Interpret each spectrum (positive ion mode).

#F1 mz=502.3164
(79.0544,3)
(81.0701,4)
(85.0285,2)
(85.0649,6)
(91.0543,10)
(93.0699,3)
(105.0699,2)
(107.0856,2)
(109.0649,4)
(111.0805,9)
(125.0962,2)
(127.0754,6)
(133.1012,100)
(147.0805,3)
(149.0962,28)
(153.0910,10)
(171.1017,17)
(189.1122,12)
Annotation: C29H40O6, [M+NH4]+: CCCc1ccc(C2OC(C(O)CO)C3OC(c4ccc(CCC)cc4)OC(CCC)C3O2)cc1 or an isomer (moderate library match). Eluted at 645 s.
Fragment ions: 189.1122: C9H17O4+; 171.1017: C9H15O3+; 153.0910: C9H13O2+; 149.0962: C10H13O+; 147.0805: C10H11O+; 109.0649: C7H9O+; 105.0699: C8H9+; 91.0543: C7H7+; 85.0649: C5H9O+; 79.0544: C6H7+

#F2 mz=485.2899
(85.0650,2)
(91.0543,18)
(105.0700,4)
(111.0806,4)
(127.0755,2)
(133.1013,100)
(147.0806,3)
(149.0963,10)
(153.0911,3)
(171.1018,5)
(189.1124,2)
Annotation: [M+H]+ of C29H40O6; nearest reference C(CC)c1ccc(C2OC(CCC)C3OC(c4ccc(CCC)cc4)OC(C(O)CO)C3O2)cc1, or a close isomer. Eluted at 645 s.
Fragment ions: 153.0911: C9H13O2+; 149.0963: C10H13O+; 147.0806: C10H11O+; 111.0806: C7H11O+; 105.0700: C8H9+; 91.0543: C7H7+

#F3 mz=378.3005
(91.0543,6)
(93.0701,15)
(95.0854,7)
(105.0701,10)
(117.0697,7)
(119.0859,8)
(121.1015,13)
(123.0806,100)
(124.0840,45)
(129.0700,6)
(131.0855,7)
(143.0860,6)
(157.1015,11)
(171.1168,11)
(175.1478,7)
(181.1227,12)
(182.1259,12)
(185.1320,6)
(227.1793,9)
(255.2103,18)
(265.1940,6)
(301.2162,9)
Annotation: The ion is C23H40NO3+. Eluted at 647 s.
Fragment ions: 301.2162: C20H29O2+ (loss of C3H11NO); 185.1320: C14H17+; 181.1227: C11H17O2+; 175.1478: C13H19+; 171.1168: C13H15+; 157.1015: C12H13+; 143.0860: C11H11+; 131.0855: C10H11+; 129.0700: C10H9+; 119.0859: C9H11+; 117.0697: C9H9+; 105.0701: C8H9+; 95.0854: C7H11+; 93.0701: C7H9+; 91.0543: C7H7+

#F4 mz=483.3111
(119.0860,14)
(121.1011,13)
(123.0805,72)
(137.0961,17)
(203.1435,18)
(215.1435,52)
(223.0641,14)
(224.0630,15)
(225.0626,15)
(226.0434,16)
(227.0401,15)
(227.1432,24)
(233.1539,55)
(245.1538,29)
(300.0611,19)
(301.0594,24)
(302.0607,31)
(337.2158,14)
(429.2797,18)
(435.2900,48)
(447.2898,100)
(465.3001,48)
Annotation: Formula only (level 4): ion C30H43O5+; adduct uncertain. Eluted at 648 s.
Fragment ions: 465.3001: C30H41O4+ (loss of H2O); 447.2898: C30H39O3+ (loss of 2 H2O); 435.2900: C29H39O3+ (loss of CH4O2); 429.2797: C30H37O2+ (loss of 3 H2O); 337.2158: C23H29O2+; 245.1538: C16H21O2+; 233.1539: C15H21O2+; 227.1432: C16H19O+; 215.1435: C15H19O+; 203.1435: C14H19O+; 119.0860: C9H11+

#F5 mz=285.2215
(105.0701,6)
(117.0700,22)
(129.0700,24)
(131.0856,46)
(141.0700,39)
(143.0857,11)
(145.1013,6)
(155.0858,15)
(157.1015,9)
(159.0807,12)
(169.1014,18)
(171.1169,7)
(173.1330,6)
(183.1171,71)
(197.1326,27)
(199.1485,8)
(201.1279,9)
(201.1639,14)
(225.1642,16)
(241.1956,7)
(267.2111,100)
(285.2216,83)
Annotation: The ion is C20H29O+. Eluted at 649 s.
Fragment ions: 285.2216: C20H29O+ (precursor); 267.2111: C20H27+ (loss of H2O); 241.1956: C18H25+ (loss of C2H4O); 225.1642: C17H21+ (loss of C3H8O); 201.1639: C15H21+ (loss of C5H8O); 201.1279: C14H17O+ (loss of C6H12); 199.1485: C15H19+ (loss of C5H10O); 197.1326: C15H17+ (loss of C5H12O); 183.1171: C14H15+; 173.1330: C13H17+; 171.1169: C13H15+; 169.1014: C13H13+; 159.0807: C11H11O+; 157.1015: C12H13+; 155.0858: C12H11+; 145.1013: C11H13+; 143.0857: C11H11+; 141.0700: C11H9+; 131.0856: C10H11+; 129.0700: C10H9+; 117.0700: C9H9+; 105.0701: C8H9+

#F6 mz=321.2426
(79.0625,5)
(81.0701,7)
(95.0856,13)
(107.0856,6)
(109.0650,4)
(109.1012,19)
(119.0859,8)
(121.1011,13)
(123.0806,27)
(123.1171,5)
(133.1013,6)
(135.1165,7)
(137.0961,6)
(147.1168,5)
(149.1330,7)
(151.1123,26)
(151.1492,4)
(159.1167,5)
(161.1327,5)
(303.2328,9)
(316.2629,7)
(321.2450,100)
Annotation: No confident match or formula. Eluted at 649 s.

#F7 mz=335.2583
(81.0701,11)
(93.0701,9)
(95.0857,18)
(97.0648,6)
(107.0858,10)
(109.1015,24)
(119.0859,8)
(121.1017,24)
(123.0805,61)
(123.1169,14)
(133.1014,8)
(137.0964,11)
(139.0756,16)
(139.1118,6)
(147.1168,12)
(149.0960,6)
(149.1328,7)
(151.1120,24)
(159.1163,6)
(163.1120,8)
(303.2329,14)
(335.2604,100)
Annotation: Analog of FA 18:3 methyl ester; mass difference +42.0106, +C2H2O. Formula C21H34O3, [M+H]+. Treat the relationship as a lead only. Eluted at 650 s.
Fragment ions: 335.2604: C21H35O3+ (precursor); 303.2329: C20H31O2+ (loss of CH4O); 163.1120: C11H15O+; 159.1163: C12H15+; 151.1120: C10H15O+; 149.1328: C11H17+; 149.0960: C10H13O+; 147.1168: C11H15+; 139.1118: C9H15O+; 139.0756: C8H11O2+; 123.1169: C9H15+; 119.0859: C9H11+; 109.1015: C8H13+; 107.0858: C8H11+; 97.0648: C6H9O+; 95.0857: C7H11+; 93.0701: C7H9+; 81.0701: C6H9+

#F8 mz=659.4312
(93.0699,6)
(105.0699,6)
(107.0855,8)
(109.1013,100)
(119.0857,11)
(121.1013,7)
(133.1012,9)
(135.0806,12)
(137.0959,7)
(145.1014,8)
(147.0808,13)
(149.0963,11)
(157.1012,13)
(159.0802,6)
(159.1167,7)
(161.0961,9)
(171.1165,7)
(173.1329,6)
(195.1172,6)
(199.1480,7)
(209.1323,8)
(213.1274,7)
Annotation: C42H58O6, seen as [M+H]+. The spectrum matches Fucoxanthin, C1(=C=CC(C)=CC=CC(C)=CC=CC=C(C)C=CC=C(C)C(=O)CC23OC2(C)CC(O)CC3(C)C)C(C)(C)CC(OC(C)=O)CC1(C)O (MSI level 2). Eluted at 653 s.
Fragment ions: 213.1274: C15H17O+; 209.1323: C16H17+; 199.1480: C15H19+; 195.1172: C15H15+; 173.1329: C13H17+; 171.1165: C13H15+; 161.0961: C11H13O+; 159.1167: C12H15+; 159.0802: C11H11O+; 157.1012: C12H13+; 149.0963: C10H13O+; 147.0808: C10H11O+; 145.1014: C11H13+; 135.0806: C9H11O+; 119.0857: C9H11+; 109.1013: C8H13+; 107.0855: C8H11+; 105.0699: C8H9+; 93.0699: C7H9+

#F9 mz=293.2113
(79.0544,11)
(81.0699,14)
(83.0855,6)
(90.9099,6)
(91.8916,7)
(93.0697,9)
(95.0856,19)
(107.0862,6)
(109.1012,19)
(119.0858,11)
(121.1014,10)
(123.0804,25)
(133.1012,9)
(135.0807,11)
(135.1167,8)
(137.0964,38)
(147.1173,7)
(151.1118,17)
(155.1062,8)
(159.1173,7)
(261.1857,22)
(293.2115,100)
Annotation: The ion is C18H29O3+. Eluted at 655 s.
Fragment ions: 293.2115: C18H29O3+ (precursor); 261.1857: C17H25O2+ (loss of CH4O); 159.1173: C12H15+; 155.1062: C9H15O2+; 151.1118: C10H15O+; 147.1173: C11H15+; 135.1167: C10H15+; 135.0807: C9H11O+; 119.0858: C9H11+; 109.1012: C8H13+; 107.0862: C8H11+; 95.0856: C7H11+; 93.0697: C7H9+; 83.0855: C6H11+; 81.0699: C6H9+; 79.0544: C6H7+

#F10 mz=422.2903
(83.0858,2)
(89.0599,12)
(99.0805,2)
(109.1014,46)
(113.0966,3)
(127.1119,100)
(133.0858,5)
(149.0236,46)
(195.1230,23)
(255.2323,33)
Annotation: The ion is C24H40NO5+. Eluted at 655 s.
Fragment ions: 255.2323: C16H31O2+; 195.1230: C8H19O5+; 149.0236: C8H5O3+; 127.1119: C8H15O+; 109.1014: C8H13+

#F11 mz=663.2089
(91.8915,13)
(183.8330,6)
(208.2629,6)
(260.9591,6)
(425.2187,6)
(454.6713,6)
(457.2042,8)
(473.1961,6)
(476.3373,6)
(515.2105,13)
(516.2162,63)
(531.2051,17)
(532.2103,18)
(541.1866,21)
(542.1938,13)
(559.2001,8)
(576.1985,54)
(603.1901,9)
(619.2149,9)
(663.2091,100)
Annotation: Unknown. Eluted at 656 s.

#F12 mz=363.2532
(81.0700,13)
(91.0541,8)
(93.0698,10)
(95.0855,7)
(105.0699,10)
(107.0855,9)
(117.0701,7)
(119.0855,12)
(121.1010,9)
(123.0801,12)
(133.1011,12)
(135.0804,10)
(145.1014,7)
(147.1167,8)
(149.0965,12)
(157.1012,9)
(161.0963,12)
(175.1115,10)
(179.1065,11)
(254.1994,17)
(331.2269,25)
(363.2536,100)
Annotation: The ion is C22H35O4+. Eluted at 659 s.
Fragment ions: 363.2536: C22H35O4+ (precursor); 331.2269: C21H31O3+ (loss of CH4O); 179.1065: C11H15O2+; 175.1115: C12H15O+; 161.0963: C11H13O+; 157.1012: C12H13+; 149.0965: C10H13O+; 147.1167: C11H15+; 145.1014: C11H13+; 135.0804: C9H11O+; 119.0855: C9H11+; 117.0701: C9H9+; 107.0855: C8H11+; 105.0699: C8H9+; 95.0855: C7H11+; 93.0698: C7H9+; 91.0541: C7H7+; 81.0700: C6H9+

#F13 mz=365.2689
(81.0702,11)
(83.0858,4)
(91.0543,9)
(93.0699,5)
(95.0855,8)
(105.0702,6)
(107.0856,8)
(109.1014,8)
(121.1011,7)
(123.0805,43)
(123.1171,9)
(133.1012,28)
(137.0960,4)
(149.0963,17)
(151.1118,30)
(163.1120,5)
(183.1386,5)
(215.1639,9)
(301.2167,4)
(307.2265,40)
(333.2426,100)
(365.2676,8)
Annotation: The ion is C22H37O4+. Eluted at 659 s.
Fragment ions: 365.2676: C22H37O4+ (precursor); 333.2426: C21H33O3+ (loss of CH4O); 307.2265: C19H31O3+ (loss of C3H6O); 301.2167: C20H29O2+ (loss of C2H8O2); 215.1639: C12H23O3+; 183.1386: C11H19O2+; 163.1120: C11H15O+; 151.1118: C10H15O+; 149.0963: C10H13O+; 123.1171: C9H15+; 109.1014: C8H13+; 107.0856: C8H11+; 105.0702: C8H9+; 95.0855: C7H11+; 93.0699: C7H9+; 91.0543: C7H7+; 81.0702: C6H9+

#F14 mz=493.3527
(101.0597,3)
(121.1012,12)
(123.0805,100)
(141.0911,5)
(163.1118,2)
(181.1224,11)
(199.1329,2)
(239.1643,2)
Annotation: Tentative composition C29H49O6+. Eluted at 660 s.
Fragment ions: 181.1224: C11H17O2+; 141.0911: C8H13O2+

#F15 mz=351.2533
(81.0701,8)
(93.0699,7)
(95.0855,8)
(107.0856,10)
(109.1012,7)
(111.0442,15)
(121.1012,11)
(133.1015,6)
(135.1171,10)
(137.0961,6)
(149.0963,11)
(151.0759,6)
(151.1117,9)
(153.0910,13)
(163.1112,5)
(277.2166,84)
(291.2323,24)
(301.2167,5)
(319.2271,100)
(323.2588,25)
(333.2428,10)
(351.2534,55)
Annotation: The ion is C21H35O4+. Eluted at 664 s.
Fragment ions: 351.2534: C21H35O4+ (precursor); 333.2428: C21H33O3+ (loss of H2O); 323.2588: C20H35O3+ (loss of CO); 319.2271: C20H31O3+ (loss of CH4O); 301.2167: C20H29O2+ (loss of CH6O2); 291.2323: C19H31O2+ (loss of C2H4O2); 277.2166: C18H29O2+ (loss of C3H6O2); 163.1112: C11H15O+; 153.0910: C9H13O2+; 151.1117: C10H15O+; 151.0759: C9H11O2+; 149.0963: C10H13O+; 135.1171: C10H15+; 111.0442: C6H7O2+; 109.1012: C8H13+; 107.0856: C8H11+; 95.0855: C7H11+; 93.0699: C7H9+; 81.0701: C6H9+

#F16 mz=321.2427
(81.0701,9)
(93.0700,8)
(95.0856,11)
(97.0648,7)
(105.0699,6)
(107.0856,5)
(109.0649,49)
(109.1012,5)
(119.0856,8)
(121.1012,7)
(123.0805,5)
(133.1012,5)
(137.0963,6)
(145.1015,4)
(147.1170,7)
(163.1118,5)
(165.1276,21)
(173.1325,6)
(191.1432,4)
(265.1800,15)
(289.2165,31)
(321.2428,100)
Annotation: Likely formula C20H32O3 ([M+H]+, ion C20H33O3+). Eluted at 670 s.
Fragment ions: 321.2428: C20H33O3+ (precursor); 289.2165: C19H29O2+ (loss of CH4O); 265.1800: C16H25O3+ (loss of C4H8); 191.1432: C13H19O+; 173.1325: C13H17+; 165.1276: C11H17O+; 163.1118: C11H15O+; 147.1170: C11H15+; 145.1015: C11H13+; 119.0856: C9H11+; 109.1012: C8H13+; 109.0649: C7H9O+; 107.0856: C8H11+; 105.0699: C8H9+; 97.0648: C6H9O+; 95.0856: C7H11+; 93.0700: C7H9+; 81.0701: C6H9+

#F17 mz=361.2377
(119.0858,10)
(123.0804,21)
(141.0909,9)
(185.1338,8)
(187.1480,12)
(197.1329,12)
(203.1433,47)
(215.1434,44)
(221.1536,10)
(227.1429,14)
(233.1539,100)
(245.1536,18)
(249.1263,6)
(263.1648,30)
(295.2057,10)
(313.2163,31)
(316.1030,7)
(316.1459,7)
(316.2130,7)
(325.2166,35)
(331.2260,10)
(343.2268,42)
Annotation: The ion is C22H33O4+. Eluted at 671 s.
Fragment ions: 343.2268: C22H31O3+ (loss of H2O); 325.2166: C22H29O2+ (loss of 2 H2O); 313.2163: C21H29O2+ (loss of CH4O2); 295.2057: C21H27O+ (loss of CH6O3); 263.1648: C16H23O3+ (loss of C6H10O); 245.1536: C16H21O2+; 233.1539: C15H21O2+; 227.1429: C16H19O+; 221.1536: C14H21O2+; 215.1434: C15H19O+; 203.1433: C14H19O+; 197.1329: C15H17+; 187.1480: C14H19+; 141.0909: C8H13O2+; 119.0858: C9H11+

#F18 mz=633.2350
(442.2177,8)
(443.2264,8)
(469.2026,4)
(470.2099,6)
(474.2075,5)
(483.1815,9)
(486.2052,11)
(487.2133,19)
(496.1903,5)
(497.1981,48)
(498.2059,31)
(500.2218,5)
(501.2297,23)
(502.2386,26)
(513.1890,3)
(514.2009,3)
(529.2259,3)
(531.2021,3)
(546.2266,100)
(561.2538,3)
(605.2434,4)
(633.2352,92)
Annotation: No confident match or formula. Eluted at 673 s.

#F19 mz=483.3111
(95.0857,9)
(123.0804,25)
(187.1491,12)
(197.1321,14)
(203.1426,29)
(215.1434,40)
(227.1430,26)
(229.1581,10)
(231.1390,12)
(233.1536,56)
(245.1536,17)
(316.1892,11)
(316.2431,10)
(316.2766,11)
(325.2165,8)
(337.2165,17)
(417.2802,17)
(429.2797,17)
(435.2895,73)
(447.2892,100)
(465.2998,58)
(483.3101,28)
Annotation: Level 4: C30H43O5+. Eluted at 677 s.
Fragment ions: 483.3101: C30H43O5+ (precursor); 465.2998: C30H41O4+ (loss of H2O); 447.2892: C30H39O3+ (loss of 2 H2O); 435.2895: C29H39O3+ (loss of CH4O2); 429.2797: C30H37O2+ (loss of 3 H2O); 417.2802: C29H37O2+ (loss of CH6O3); 337.2165: C23H29O2+; 325.2165: C22H29O2+; 316.2766: C22H36O+•; 245.1536: C16H21O2+; 233.1536: C15H21O2+; 231.1390: C15H19O2+; 229.1581: C16H21O+; 227.1430: C16H19O+; 215.1434: C15H19O+; 203.1426: C14H19O+; 197.1321: C15H17+; 187.1491: C14H19+; 95.0857: C7H11+

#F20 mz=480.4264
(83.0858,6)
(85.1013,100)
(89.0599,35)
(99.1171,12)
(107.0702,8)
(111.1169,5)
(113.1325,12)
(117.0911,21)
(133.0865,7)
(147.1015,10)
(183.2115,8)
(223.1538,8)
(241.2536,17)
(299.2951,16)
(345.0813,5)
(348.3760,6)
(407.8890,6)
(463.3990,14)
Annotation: Likely formula C26H54O6 ([M+NH4]+, ion C26H58NO6+). Eluted at 701 s.
Chance of each structure for C26H54O6 [M+NH4]+: CCCCCCCCCCCCCOCC(C)OCC(C)OCC(C)OCCOCCO 47%; something else 53%
Fragment ions: 463.3990: C26H55O6+ (loss of NH3); 241.2536: C16H33O+; 223.1538: C10H23O5+; 183.2115: C13H27+; 147.1015: C7H15O3+; 117.0911: C6H13O2+; 113.1325: C8H17+; 111.1169: C8H15+; 107.0702: C4H11O3+; 99.1171: C7H15+; 85.1013: C6H13+; 83.0858: C6H11+

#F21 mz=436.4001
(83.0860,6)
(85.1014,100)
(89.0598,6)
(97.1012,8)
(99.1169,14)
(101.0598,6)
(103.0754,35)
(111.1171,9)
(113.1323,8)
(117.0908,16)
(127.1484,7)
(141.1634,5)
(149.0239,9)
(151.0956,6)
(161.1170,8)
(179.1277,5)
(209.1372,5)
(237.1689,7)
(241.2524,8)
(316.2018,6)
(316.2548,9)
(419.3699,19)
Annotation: Likely formula C24H50O5 ([M+NH4]+, ion C24H54NO5+). Eluted at 701 s.
Chance of each structure for C24H50O5 [M+NH4]+: CCCCCCCCCCCCCOCC(C)OCC(C)OCC(C)OCCO (in silico) 7%; CCCCCCCCCCCCCOCC(C)OCC(C)OCCOCCOC (in silico) 6%; something else 87%
Fragment ions: 179.1277: C8H19O4+; 161.1170: C8H17O3+; 141.1634: C10H21+; 127.1484: C9H19+; 117.0908: C6H13O2+; 113.1323: C8H17+; 111.1171: C8H15+; 103.0754: C5H11O2+; 101.0598: C5H9O2+; 99.1169: C7H15+; 97.1012: C7H13+; 85.1014: C6H13+; 83.0860: C6H11+

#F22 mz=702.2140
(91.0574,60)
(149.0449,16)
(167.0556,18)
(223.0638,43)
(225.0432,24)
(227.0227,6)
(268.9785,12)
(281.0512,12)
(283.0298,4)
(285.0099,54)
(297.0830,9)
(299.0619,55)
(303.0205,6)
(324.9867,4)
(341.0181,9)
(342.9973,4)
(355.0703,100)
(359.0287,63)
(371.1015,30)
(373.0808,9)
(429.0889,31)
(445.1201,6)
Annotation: Unknown. Eluted at 712 s.

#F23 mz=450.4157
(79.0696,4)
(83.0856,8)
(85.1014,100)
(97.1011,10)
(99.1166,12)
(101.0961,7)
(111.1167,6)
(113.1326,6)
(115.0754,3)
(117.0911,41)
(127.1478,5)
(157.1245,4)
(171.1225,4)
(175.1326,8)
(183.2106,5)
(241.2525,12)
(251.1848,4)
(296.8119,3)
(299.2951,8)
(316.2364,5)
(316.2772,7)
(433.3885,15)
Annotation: Likely formula C25H52O5 ([M+NH4]+, ion C25H56NO5+). Eluted at 720 s.
Chance of each structure for C25H52O5 [M+NH4]+: CCCCCCCCCCCCCOCC(C)OCC(C)OCC(C)OCC(C)O (in silico) 17%; CC(C)CCCCCCCCCCOCC(C)OCC(C)OCC(C)OCC(C)O (in silico) 3%; something else 80%
Fragment ions: 433.3885: C25H53O5+ (loss of NH3); 241.2525: C16H33O+; 183.2106: C13H27+; 175.1326: C9H19O3+; 127.1478: C9H19+; 117.0911: C6H13O2+; 113.1326: C8H17+; 111.1167: C8H15+; 101.0961: C6H13O+; 99.1166: C7H15+; 97.1011: C7H13+; 85.1014: C6H13+; 83.0856: C6H11+

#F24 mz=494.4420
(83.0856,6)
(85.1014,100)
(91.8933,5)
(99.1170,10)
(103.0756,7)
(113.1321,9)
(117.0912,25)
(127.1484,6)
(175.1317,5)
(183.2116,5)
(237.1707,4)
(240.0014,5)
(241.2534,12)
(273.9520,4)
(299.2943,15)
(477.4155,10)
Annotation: Likely formula C27H56O6 ([M+NH4]+, ion C27H60NO6+). Class: Organooxygen compounds. Eluted at 720 s.
Fragment ions: 477.4155: C27H57O6+ (loss of NH3); 241.2534: C16H33O+; 237.1707: C11H25O5+; 183.2116: C13H27+; 127.1484: C9H19+; 117.0912: C6H13O2+; 113.1321: C8H17+; 103.0756: C5H11O2+; 99.1170: C7H15+; 85.1014: C6H13+; 83.0856: C6H11+

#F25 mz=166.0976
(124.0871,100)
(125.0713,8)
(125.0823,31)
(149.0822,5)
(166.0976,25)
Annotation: Likely formula C8H11N3O ([M+H]+, ion C8H12N3O+). Eluted at 725 s.
Chance of each structure for C8H11N3O [M+H]+: N-(2,5-dimethylpyrimidin-4-yl)acetamide, CC(=O)Nc1nc(C)ncc1C (in silico) 8%; N-(2,6-dimethylpyrimidin-4-yl)acetamide, CC(=O)Nc1cc(C)nc(C)n1 (in silico) 6%; N-(4,6-dimethylpyrimidin-2-yl)acetamide, CC(=O)Nc1nc(C)cc(C)n1 6%; something else 80%
Fragment ions: 166.0976: C8H12N3O+ (precursor); 125.0713: C6H9N2O+ (loss of C2H3N); 124.0871: C6H10N3+ (loss of C2H2O)

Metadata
Source: Pseudo-nitzschia cuspidata
Acquired on: Q Exactive
Method: Q Exactive
Treatment: jasmonic acid
Project: 220420 PcuspJA EnvMetabOrbi
